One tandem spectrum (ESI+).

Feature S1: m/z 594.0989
strong (>30%): 594.099 [C30H21NNaO11+ precursor]
medium (5-30%): 566.104 [C29H21NNaO10+ (CO lost)] 548.094 [C29H19NNaO9+ (CH2O2 lost)]
weak (<5%): 550.110 [C29H21NNaO9+ (CO2 lost)] 576.087 [C30H19NNaO10+ (H2O lost)] 567.109 532.096 549.092 287.055 [C15H11O6+] 522.114 [C28H21NNaO8+ (C2O3 lost)] 506.120 231.065 [C13H11O4+] 259.060 [C14H11O5+] 577.095
Result: Ion C30H21NNaO11+, likely [M+Na]+ of C30H21NO11; structure open. Another ion of the same compound would help confirm this. RT = 240 s

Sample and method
Organism or sample type: Alternaria
Instrument: Q Exactive
Preparation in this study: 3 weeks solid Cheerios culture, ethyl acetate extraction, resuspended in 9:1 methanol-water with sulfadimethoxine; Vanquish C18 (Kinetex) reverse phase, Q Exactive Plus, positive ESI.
Sample: method: C18 reverse phase, positive ESI, Q Exactive; extract: ethyl acetate; material: fungal culture extract; time: 3 weeks
Project: Chemical and Genetic Fungal Diversity
